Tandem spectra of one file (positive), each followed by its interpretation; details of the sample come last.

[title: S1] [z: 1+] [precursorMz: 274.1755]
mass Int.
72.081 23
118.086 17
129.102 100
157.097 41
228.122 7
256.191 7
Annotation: Likely formula C12H23N3O4 ([M+H]+, ion C12H24N3O4+). Retention time: 8.0 min.
Possible structures for C12H23N3O4 [M+H]+ (probability): 45% Gly-Val-Val, CC(C)C(NC(=O)C(NC(=O)CN)C(C)C)C(=O)O; 5% Val-Gly-Val, CC(C)C(N)C(=O)NCC(=O)NC(C(=O)O)C(C)C; 50% none of these
Fragment ions: m/z 72.081 C4H10N+; m/z 118.086 C5H12NO2+ (C7H12N2O2 lost); m/z 129.102 C6H13N2O+ (C6H11NO3 lost); m/z 157.097 C7H13N2O2+ (C5H11NO2 lost); m/z 228.122 C11H18NO4+ (CH6N2 lost)

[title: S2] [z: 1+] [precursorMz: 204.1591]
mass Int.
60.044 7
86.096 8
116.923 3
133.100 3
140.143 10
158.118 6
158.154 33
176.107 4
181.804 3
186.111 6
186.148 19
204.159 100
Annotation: Likely formula C10H21NO3 ([M+H]+, ion C10H22NO3+). Likely class: Carboxylic acids and derivatives. Retention time: 8.0 min.
Possible structures for C10H21NO3 [M+H]+ (probability): 21% 2-(2-hydroxybutylamino)-4-methylpentanoic acid, CCC(O)CNC(CC(C)C)C(=O)O; 16% 2-(3-hydroxybutan-2-ylamino)-4-methylpentanoic acid, CC(C)CC(NC(C)C(C)O)C(=O)O; 63% none of these
Fragment ions: m/z 60.044 C2H6NO+ (C8H16O2 lost); m/z 86.096 C5H12N+ (C5H10O3 lost); m/z 133.100 C10H13+ (H9NO3 lost); m/z 140.143 C9H18N+ (CH2O2 + H2O lost); m/z 158.154 C9H20NO+ (CH2O2 lost); m/z 186.148 C10H20NO2+ (H2O lost); m/z 204.159 precursor

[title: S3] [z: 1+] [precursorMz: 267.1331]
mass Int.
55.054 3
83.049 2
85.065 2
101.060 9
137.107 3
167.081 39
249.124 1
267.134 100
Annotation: Best ion formula, uncertain: C13H19N2O4+. Retention time: 7.9 min.
Fragment ions: m/z 55.054 C4H7+; m/z 83.049 C5H7O+ (C8H12N2O3 lost); m/z 85.065 C5H9O+ (C8H10N2O3 lost); m/z 101.060 C5H9O2+ (C8H10N2O2 lost); m/z 137.107 C8H13N2+ (C5H6O4 lost); m/z 167.081 C8H11N2O2+ (C5H8O2 lost); m/z 267.134 precursor

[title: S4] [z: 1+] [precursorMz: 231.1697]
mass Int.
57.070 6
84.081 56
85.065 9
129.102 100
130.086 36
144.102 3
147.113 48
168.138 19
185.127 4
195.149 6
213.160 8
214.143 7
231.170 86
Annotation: Likely formula C11H22N2O3 ([M+H]+, ion C11H23N2O3+). Likely class: Carboxylic acids and derivatives. Retention time: 7.8 min.
Possible structures for C11H22N2O3 [M+H]+ (probability): 12% 6-amino-2-(3-methylbutanoylamino)hexanoic acid, CC(C)CC(=O)NC(CCCCN)C(=O)O; 12% Lys-C5:0, CCCCC(=O)NC(CCCCN)C(=O)O (in silico); 3% 2-amino-6-(pentanoylamino)hexanoic acid, CCCCC(=O)NCCCCC(N)C(=O)O (in silico); 73% none of these
Fragment ions: m/z 57.070 C4H9+ (C7H14N2O3 lost); m/z 84.081 C5H10N+ (C6H13NO3 lost); m/z 85.065 C5H9O+ (C6H14N2O2 lost); m/z 129.102 C6H13N2O+ (C5H10O2 lost); m/z 130.086 C6H12NO2+ (C5H11NO lost); m/z 147.113 C6H15N2O2+ (C5H8O lost); m/z 168.138 C10H18NO+ (CH5NO2 lost); m/z 195.149 C11H19N2O+ (2 H2O lost); m/z 213.160 C11H21N2O2+ (H2O lost); m/z 214.143 C11H20NO3+ (NH3 lost); m/z 231.170 precursor

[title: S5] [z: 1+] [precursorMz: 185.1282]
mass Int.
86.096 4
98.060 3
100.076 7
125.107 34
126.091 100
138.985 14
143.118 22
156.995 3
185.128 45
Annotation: Ion formula C9H17N2O2+; adduct and structure open. Likely class: Pyrrolidines. Retention time: 8.0 min.
Fragment ions: m/z 100.076 C5H10NO+ (C4H7NO lost); m/z 125.107 C7H13N2+ (C2H4O2 lost); m/z 126.091 C7H12NO+ (C2H5NO lost); m/z 143.118 C7H15N2O+ (C2H2O lost); m/z 185.128 precursor

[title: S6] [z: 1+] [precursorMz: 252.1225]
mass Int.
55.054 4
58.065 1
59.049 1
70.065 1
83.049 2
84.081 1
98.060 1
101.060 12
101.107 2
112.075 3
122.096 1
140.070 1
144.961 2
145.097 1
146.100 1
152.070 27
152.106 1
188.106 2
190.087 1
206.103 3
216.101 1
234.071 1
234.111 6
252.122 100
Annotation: Ion formula C13H18NO4+; adduct and structure open. Retention time: 7.8 min.
Fragment ions: m/z 55.054 C4H7+ (C9H11NO4 lost); m/z 83.049 C5H7O+ (C8H11NO3 lost); m/z 98.060 C5H8NO+ (C8H10O3 lost); m/z 101.060 C5H9O2+ (C8H9NO2 lost); m/z 112.075 C6H10NO+ (C7H8O3 lost); m/z 122.096 C8H12N+ (C5H6O4 lost); m/z 140.070 C7H10NO2+ (C6H8O2 lost); m/z 152.070 C8H10NO2+ (C5H8O2 lost); m/z 152.106 C9H14NO+ (C4H4O3 lost); m/z 188.106 C12H14NO+ (CH2O2 + H2O lost); m/z 252.122 precursor

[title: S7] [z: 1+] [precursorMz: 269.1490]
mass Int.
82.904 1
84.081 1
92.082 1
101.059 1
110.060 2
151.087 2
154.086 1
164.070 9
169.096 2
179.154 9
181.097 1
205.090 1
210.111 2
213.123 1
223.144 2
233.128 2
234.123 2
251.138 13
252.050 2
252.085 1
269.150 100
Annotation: Likely formula C13H20N2O4 ([M+H]+, ion C13H21N2O4+). Retention time: 7.8 min.
Fragment ions: m/z 84.081 C5H10N+ (C8H11NO4 lost); m/z 101.059 C5H9O2+ (C8H12N2O2 lost); m/z 110.060 C6H8NO+ (C7H13NO3 lost); m/z 151.087 C8H11N2O+ (C5H10O3 lost); m/z 154.086 C8H12NO2+ (C5H9NO2 lost); m/z 164.070 C9H10NO2+ (C4H11NO2 lost); m/z 169.096 C8H13N2O2+ (C5H8O2 lost); m/z 179.154 C11H19N2+ (C2H2O4 lost); m/z 181.097 C9H13N2O2+ (C4H8O2 lost); m/z 213.123 C10H17N2O3+ (C3H4O lost); m/z 223.144 C12H19N2O2+ (CH2O2 lost); m/z 233.128 C13H17N2O2+ (2 H2O lost); m/z 251.138 C13H19N2O3+ (H2O lost); m/z 269.150 precursor

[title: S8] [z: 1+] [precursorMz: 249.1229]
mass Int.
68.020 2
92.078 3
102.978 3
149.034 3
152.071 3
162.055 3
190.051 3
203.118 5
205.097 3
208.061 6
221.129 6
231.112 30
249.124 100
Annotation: Ion formula C13H17N2O3+; adduct and structure open. Retention time: 7.9 min.
Fragment ions: m/z 149.034 C7H5N2O2+ (C6H12O lost); m/z 152.071 C8H10NO2+ (C5H7NO lost); m/z 162.055 C9H8NO2+ (C4H9NO lost); m/z 190.051 C10H8NO3+ (C3H9N lost); m/z 203.118 C12H15N2O+ (CH2O2 lost); m/z 205.097 C11H13N2O2+ (C2H4O lost); m/z 231.112 C13H15N2O2+ (H2O lost); m/z 249.124 precursor

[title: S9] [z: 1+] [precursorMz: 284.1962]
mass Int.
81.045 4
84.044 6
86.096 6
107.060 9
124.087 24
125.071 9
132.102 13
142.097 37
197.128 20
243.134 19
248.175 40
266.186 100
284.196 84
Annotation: Likely formula C14H25N3O3 ([M+H]+, ion C14H26N3O3+). Retention time: 7.9 min.
Fragment ions: m/z 84.044 C4H6NO+; m/z 86.096 C5H12N+ (C9H14N2O3 lost); m/z 107.060 C6H7N2+ (C8H19NO3 lost); m/z 124.087 C6H10N3+ (C8H16O3 lost); m/z 125.071 C6H9N2O+ (C8H17NO2 lost); m/z 132.102 C6H14NO2+ (C8H12N2O lost); m/z 142.097 C6H12N3O+ (C8H14O2 lost); m/z 197.128 C10H17N2O2+ (C4H9NO lost); m/z 248.175 C14H22N3O+ (2 H2O lost); m/z 266.186 C14H24N3O2+ (H2O lost); m/z 284.196 precursor

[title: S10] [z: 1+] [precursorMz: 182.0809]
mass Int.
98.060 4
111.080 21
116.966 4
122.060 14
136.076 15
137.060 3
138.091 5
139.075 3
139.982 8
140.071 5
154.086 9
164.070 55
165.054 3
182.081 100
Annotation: Ion formula C9H12NO3+; adduct and structure open. Retention time: 8.0 min.
Fragment ions: m/z 98.060 C5H8NO+ (C4H4O2 lost); m/z 111.080 C7H11O+ (C2HNO2 lost); m/z 122.060 C7H8NO+ (C2H4O2 lost); m/z 136.076 C8H10NO+ (CH2O2 lost); m/z 137.060 C8H9O2+ (CH3NO lost); m/z 138.091 C8H12NO+ (CO2 lost); m/z 139.075 C8H11O2+ (HNCO lost); m/z 140.071 C7H10NO2+ (C2H2O lost); m/z 154.086 C8H12NO2+ (CO lost); m/z 164.070 C9H10NO2+ (H2O lost); m/z 165.054 C9H9O3+ (NH3 lost); m/z 182.081 precursor

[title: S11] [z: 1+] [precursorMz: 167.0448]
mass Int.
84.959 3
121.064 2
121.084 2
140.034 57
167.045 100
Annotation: Likely formula C7H6N2O3 ([M+H]+, ion C7H7N2O3+). Likely class: Pyridines and derivatives. Retention time: 7.9 min.
Possible structures for C7H6N2O3 [M+H]+ (probability): 12% 6-carbamoylpyridine-2-carboxylic acid, NC(=O)c1cccc(C(=O)O)n1; 8% 2-carbamoylpyridine-4-carboxylic acid, NC(=O)c1cc(C(=O)O)ccn1; 80% none of these
Fragment ions: m/z 140.034 C6H6NO3+ (HCN lost); m/z 167.045 precursor

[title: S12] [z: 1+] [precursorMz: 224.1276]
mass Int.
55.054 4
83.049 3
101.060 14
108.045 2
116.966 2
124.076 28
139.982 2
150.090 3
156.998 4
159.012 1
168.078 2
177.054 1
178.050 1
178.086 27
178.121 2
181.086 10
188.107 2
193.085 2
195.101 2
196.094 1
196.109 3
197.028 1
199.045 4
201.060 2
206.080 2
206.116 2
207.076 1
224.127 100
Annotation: Ion formula C12H18NO3+; adduct and structure open. Retention time: 7.9 min.
Fragment ions: m/z 55.054 C4H7+ (C8H11NO3 lost); m/z 83.049 C5H7O+ (C7H11NO2 lost); m/z 101.060 C5H9O2+ (C7H9NO lost); m/z 108.045 C6H6NO+ (C6H12O2 lost); m/z 124.076 C7H10NO+ (C5H8O2 lost); m/z 150.090 C9H12NO+ (C3H6O2 lost); m/z 178.086 C10H12NO2+ (C2H6O lost); m/z 178.121 C11H16NO+ (CH2O2 lost); m/z 181.086 C10H13O3+ (C2H5N lost); m/z 188.107 C12H14NO+ (2 H2O lost); m/z 193.085 C11H13O3+ (CH5N lost); m/z 195.101 C11H15O3+ (CH3N lost); m/z 196.109 C11H16O3+•; m/z 224.127 precursor

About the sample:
Source: Homo sapiens
Extract: lyophilized
Treatment: vegan diet
Material: stool
Method: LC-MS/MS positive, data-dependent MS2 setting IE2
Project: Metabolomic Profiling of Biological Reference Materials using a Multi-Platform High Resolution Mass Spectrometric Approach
Tags: Metabolomics, Biofluid
MassIVE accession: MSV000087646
